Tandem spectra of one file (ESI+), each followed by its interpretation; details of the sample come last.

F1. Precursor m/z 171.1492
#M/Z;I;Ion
83.086;140;C6H11+
89.071;807;C3H9N2O+
171.149;999;precursor
Likely formula C9H18N2O ([M+H]+, ion C9H19N2O+). Estimated probability 0.94. Eluted at 0.0 min.
Candidates for C9H18N2O [M+H]+, with the chance of each: 0.10 3-Cyclohexyl-1,1-dimethylurea, CN(C)C(=O)NC1CCCCC1; 0.90 other

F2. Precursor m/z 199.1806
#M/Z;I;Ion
75.100;99;
83.086;64;C6H11+
100.076;832;C5H10NO+
102.009;60;
117.102;65;C5H13N2O+
199.181;999;precursor
Likely formula C11H22N2O ([M+H]+, ion C11H23N2O+). Estimated probability 0.90. Eluted at 0.1 min.
Candidates for C11H22N2O [M+H]+, with the chance of each: 0.07 O=CNCCCCNC1CCCCC1 (in silico); 0.06 5-(cyclohexylamino)pentanamide, NC(=O)CCCCNC1CCCCC1; 0.04 N-[3-(cyclohexylamino)propyl]acetamide, CC(=O)NCCCNC1CCCCC1 (in silico); 0.83 other

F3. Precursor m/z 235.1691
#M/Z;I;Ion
109.101;31;C8H13+
179.107;253;C11H15O2+
180.110;27;
235.170;999;precursor
Likely formula C15H22O2 ([M+H]+, ion C15H23O2+). Estimated probability 0.90. Eluted at 0.1 min.

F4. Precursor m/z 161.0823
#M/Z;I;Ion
79.029;108;C4H3N2+
92.050;85;C6H6N+
93.045;565;C5H5N2+
95.060;188;C5H7N2+
96.044;279;
107.061;76;C6H7N2+
108.056;65;C5H6N3+
111.055;94;
119.060;197;C7H7N2+
120.056;845;C6H6N3+
121.064;253;C6H7N3+•
134.071;178;C7H8N3+
136.051;55;
161.083;999;precursor
Composition C8H9N4+; not identified further. Estimated probability 1.00. Eluted at 0.1 min.

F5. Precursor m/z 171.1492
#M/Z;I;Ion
83.086;128;C6H11+
89.071;818;C3H9N2O+
90.074;36;
171.149;999;precursor
Likely formula C9H18N2O ([M+H]+, ion C9H19N2O+). Estimated probability 0.94. Eluted at 0.1 min.
Candidates for C9H18N2O [M+H]+, with the chance of each: 0.10 3-Cyclohexyl-1,1-dimethylurea, CN(C)C(=O)NC1CCCCC1; 0.90 other

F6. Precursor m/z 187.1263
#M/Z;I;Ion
83.086;200;C6H11+
88.022;999;C3H6NS+
89.025;66;
103.034;43;
187.126;475;precursor
Likely formula C9H18N2S ([M+H]+, ion C9H19N2S+). Estimated probability 0.95. Eluted at 0.2 min.
Candidates for C9H18N2S [M+H]+, with the chance of each: 0.30 3-cyclohexyl-1,1-dimethylthiourea, CN(C)C(=S)NC1CCCCC1; 0.08 3-butyl-2,3,6,7-tetrahydro-1,4-thiazepin-5-amine, CCCCC1CSCCC(N)=N1; 0.62 other

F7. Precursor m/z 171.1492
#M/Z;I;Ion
83.086;174;C6H11+
89.071;817;C3H9N2O+
171.149;999;precursor
Likely formula C9H18N2O ([M+H]+, ion C9H19N2O+). Estimated probability 0.95. Eluted at 0.2 min.
Candidates for C9H18N2O [M+H]+, with the chance of each: 0.29 1-Cyclohexyl-3-ethylurea, CCNC(=O)NC1CCCCC1; 0.05 3-Cyclohexyl-1,1-dimethylurea, CN(C)C(=O)NC1CCCCC1; 0.66 other

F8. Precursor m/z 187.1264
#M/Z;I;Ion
83.085;212;C6H11+
88.022;999;C3H6NS+
94.938;35;
187.126;452;precursor
Likely formula C9H18N2S ([M+H]+, ion C9H19N2S+). Estimated probability 0.93. Eluted at 0.3 min.
Candidates for C9H18N2S [M+H]+, with the chance of each: 0.28 3-cyclohexyl-1,1-dimethylthiourea, CN(C)C(=S)NC1CCCCC1; 0.04 3-butyl-2,3,6,7-tetrahydro-1,4-thiazepin-5-amine, CCCCC1CSCCC(N)=N1; 0.68 other

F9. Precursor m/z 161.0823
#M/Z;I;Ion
79.029;105;C4H3N2+
92.050;106;C6H6N+
93.045;593;C5H5N2+
95.061;177;C5H7N2+
96.044;200;
108.056;52;C5H6N3+
111.055;130;
119.060;170;C7H7N2+
120.056;888;C6H6N3+
121.064;231;C6H7N3+•
134.071;190;C7H8N3+
161.083;999;precursor
Composition C8H9N4+; not identified further. Estimated probability 1.00. Eluted at 0.3 min.

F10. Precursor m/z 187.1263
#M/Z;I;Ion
83.086;184;C6H11+
88.022;999;C3H6NS+
89.025;44;
125.899;52;
187.126;504;precursor
Likely formula C9H18N2S ([M+H]+, ion C9H19N2S+). Estimated probability 0.91. Eluted at 0.3 min.
Candidates for C9H18N2S [M+H]+, with the chance of each: 0.28 3-cyclohexyl-1,1-dimethylthiourea, CN(C)C(=S)NC1CCCCC1; 0.04 3-butyl-2,3,6,7-tetrahydro-1,4-thiazepin-5-amine, CCCCC1CSCCC(N)=N1; 0.68 other

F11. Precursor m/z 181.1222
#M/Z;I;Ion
81.070;45;C6H9+
93.070;83;C7H9+
95.086;50;C7H11+
99.092;40;
107.085;196;C8H11+
109.065;43;
111.043;44;C6H7O2+
121.101;181;C9H13+
123.081;57;C8H11O+
135.080;39;
135.117;360;C10H15+
139.076;64;C8H11O2+
145.101;82;C11H13+
146.964;37;
153.054;35;
163.112;175;C11H15O+
178.865;34;
181.122;999;precursor
C11H16O2, [M+H]+: Dihydroactinidiolide or an isomer (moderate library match). CC1(C)CCCC2(C)OC(=O)C=C12. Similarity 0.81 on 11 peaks. Eluted at 0.4 min.

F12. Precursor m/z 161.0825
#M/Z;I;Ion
79.029;93;C4H3N2+
92.049;86;C6H6N+
93.045;570;C5H5N2+
94.053;33;
95.060;168;C5H7N2+
96.044;210;
105.033;37;
105.070;49;
107.061;29;
108.056;36;
111.055;97;
119.060;114;C7H7N2+
120.056;939;C6H6N3+
121.064;264;C6H7N3+•
134.071;181;C7H8N3+
161.082;999;precursor
Composition C8H9N4+; not identified further. Estimated probability 0.97. Eluted at 0.4 min.

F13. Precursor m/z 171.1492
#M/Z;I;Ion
83.086;107;C6H11+
89.071;701;C3H9N2O+
90.074;39;
171.149;999;precursor
Likely formula C9H18N2O ([M+H]+, ion C9H19N2O+). Estimated probability 0.92. Eluted at 0.4 min.
Candidates for C9H18N2O [M+H]+, with the chance of each: 0.04 2-amino-N-cyclohexylpropanamide, CC(N)C(=O)NC1CCCCC1; 0.04 2-(methylamino)-N-(1-methylcyclopentyl)acetamide, CNCC(=O)NC1(C)CCCC1; 0.04 1-Cyclohexyl-3-ethylurea, CCNC(=O)NC1CCCCC1; 0.88 other

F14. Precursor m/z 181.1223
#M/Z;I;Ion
81.070;54;C6H9+
83.113;28;
95.049;48;
95.086;55;C7H11+
99.091;43;
107.086;217;C8H11+
109.101;33;C8H13+
121.101;192;C9H13+
123.080;39;C8H11O+
123.853;32;
135.080;59;
135.116;254;C10H15+
139.076;41;C8H11O2+
145.101;60;C11H13+
163.112;217;C11H15O+
174.785;36;
181.122;999;precursor
Formula C11H16O2, ion [M+H]+. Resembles Dihydroactinidiolide (CC1(C)CCCC2(C)OC(=O)C=C12) but not peak for peak; possibly an isomer. Class: Organoheterocyclic compounds > Benzofurans. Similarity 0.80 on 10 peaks. Eluted at 0.5 min.

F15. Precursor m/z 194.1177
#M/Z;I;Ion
107.049;39;C7H7O+
135.044;566;C8H7O2+
136.047;71;
171.038;21;
188.925;24;
194.118;999;precursor
Composition C11H16NO2+; not identified further. Estimated probability 0.99. Eluted at 0.5 min.

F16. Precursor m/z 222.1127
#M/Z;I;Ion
90.977;22;
91.054;154;C7H7+
92.058;16;
107.049;21;C7H7O+
118.041;23;
119.049;434;C8H7O+
135.044;146;C8H7O2+
149.023;25;C8H5O3+
163.039;223;C9H7O3+
163.075;69;C10H11O2+
163.112;25;C11H15O+
164.042;42;
176.980;120;
178.123;458;C11H16NO+
179.126;48;
199.997;144;
205.121;14;
222.113;999;precursor
Composition C12H16NO3+; not identified further. Estimated probability 1.00. Eluted at 0.5 min.

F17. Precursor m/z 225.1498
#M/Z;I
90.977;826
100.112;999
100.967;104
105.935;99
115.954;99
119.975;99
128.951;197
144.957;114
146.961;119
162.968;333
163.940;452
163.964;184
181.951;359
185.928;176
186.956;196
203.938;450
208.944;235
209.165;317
Not annotated. Eluted at 0.6 min.

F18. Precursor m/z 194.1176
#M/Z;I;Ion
107.049;47;C7H7O+
109.959;70;
135.044;535;C8H7O2+
136.047;58;
194.117;999;precursor
Composition C11H16NO2+; not identified further. Estimated probability 0.99. Eluted at 0.6 min.

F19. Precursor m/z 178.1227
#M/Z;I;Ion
91.054;181;C7H7+
119.049;563;C8H7O+
120.053;60;
178.123;999;precursor
Composition C11H16NO+; not identified further. Estimated probability 1.00. Eluted at 0.6 min.

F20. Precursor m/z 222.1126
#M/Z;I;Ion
91.054;111;C7H7+
107.049;38;C7H7O+
117.070;39;C9H9+
119.049;323;C8H7O+
119.085;30;C9H11+
120.053;41;
133.064;58;C9H9O+
135.044;130;C8H7O2+
145.065;103;C10H9O+
163.039;524;C9H7O3+
163.075;429;C10H11O2+
164.042;68;
164.079;71;
176.980;39;
178.123;297;C11H16NO+
179.126;47;
199.997;60;
222.113;999;precursor
Composition C12H16NO3+; not identified further. Estimated probability 0.98. Eluted at 0.6 min.

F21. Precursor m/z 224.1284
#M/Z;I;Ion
79.054;93;C6H7+
91.054;48;C7H7+
93.070;295;C7H9+
94.073;29;
95.049;25;C6H7O+
119.049;32;C8H7O+
121.065;199;C8H9O+
122.068;18;
155.975;31;
165.055;437;C9H9O3+
166.058;64;
177.957;27;
200.972;33;
224.128;999;precursor
Composition C12H18NO3+; not identified further. Estimated probability 1.00. Eluted at 0.9 min.
Candidates for C12H18NO3 [M]+, with the chance of each: 0.10 tyrosine betaine, C[N+](C)(C)C(Cc1ccc(O)cc1)C(=O)O; 0.05 C[N+](C)(C)CC(OC(=O)O)c1ccccc1 (in silico); 0.85 other

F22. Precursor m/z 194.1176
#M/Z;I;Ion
79.054;23;C6H7+
89.060;84;
107.049;38;C7H7O+
107.086;28;C8H11+
109.959;32;
121.065;20;C8H9O+
135.044;488;C8H7O2+
135.080;30;C9H11O+
136.047;30;
141.971;63;
142.978;65;
149.060;66;C9H9O2+
149.096;72;C10H13O+
153.091;22;C9H13O2+
170.973;100;
171.996;26;
177.091;38;C11H13O2+
194.118;999;precursor
Composition C11H16NO2+; not identified further. Estimated probability 0.99. Eluted at 1.0 min.

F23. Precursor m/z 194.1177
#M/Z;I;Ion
89.060;16;
107.049;42;C7H7O+
135.044;529;C8H7O2+
136.047;69;
170.973;18;
194.118;999;precursor
Composition C11H16NO2+; not identified further. Estimated probability 0.99. Eluted at 1.1 min.

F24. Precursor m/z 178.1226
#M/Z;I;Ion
88.022;87;
90.948;18;
91.054;146;C7H7+
107.086;28;C8H11+
119.049;495;C8H7O+
120.052;20;
128.950;74;
129.953;23;
133.101;39;C10H13+
137.096;16;
146.961;52;
147.963;15;
151.111;15;
154.942;17;
155.975;59;
161.096;19;
172.952;84;
178.123;999;precursor
Composition C11H16NO+; not identified further. Estimated probability 1.00. Eluted at 1.1 min.

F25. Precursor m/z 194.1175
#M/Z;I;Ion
107.049;38;C7H7O+
135.044;546;C8H7O2+
136.047;60;
170.973;20;
194.117;999;precursor
Composition C11H16NO2+; not identified further. Estimated probability 0.99. Eluted at 1.1 min.

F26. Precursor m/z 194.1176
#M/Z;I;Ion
89.060;18;
107.049;44;C7H7O+
135.044;529;C8H7O2+
136.047;57;
141.971;17;
170.973;27;
194.118;999;precursor
Composition C11H16NO2+; not identified further. Estimated probability 0.99. Eluted at 1.2 min.

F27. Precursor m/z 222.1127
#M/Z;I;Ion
90.977;60;
91.054;184;C7H7+
107.049;29;C7H7O+
118.041;33;
119.049;528;C8H7O+
120.053;46;
135.044;161;C8H7O2+
149.023;108;C8H5O3+
163.039;193;C9H7O3+
163.112;34;C11H15O+
176.981;181;
177.055;20;
178.123;534;C11H16NO+
179.126;99;
194.990;18;
199.997;176;
205.085;18;
222.113;999;precursor
Composition C12H16NO3+; not identified further. Estimated probability 1.00. Eluted at 1.2 min.
Candidates for C12H16NO3 [M]+, with the chance of each: 0.09 C[N+](C)(C)CC(=O)c1ccc(C(=O)O)cc1 (in silico); 0.07 C[N+](C)(C)C(C(=O)O)C(=O)c1ccccc1 (in silico); 0.84 other

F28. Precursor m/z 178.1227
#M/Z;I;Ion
88.022;26;
91.054;145;C7H7+
119.049;436;C8H7O+
120.052;53;
128.951;14;
172.953;16;
178.123;999;precursor
Composition C11H16NO+; not identified further. Estimated probability 1.00. Eluted at 1.3 min.

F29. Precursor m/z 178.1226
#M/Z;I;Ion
88.021;17;
91.054;145;C7H7+
119.049;501;C8H7O+
120.052;56;
128.951;17;
178.123;999;precursor
Composition C11H16NO+; not identified further. Estimated probability 1.00. Eluted at 1.4 min.

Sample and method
MS platform: Q Exactive
Sample metadata: run type: blank; method: positive mode
Title: Marine DOM Hawaii K-Bay Survey
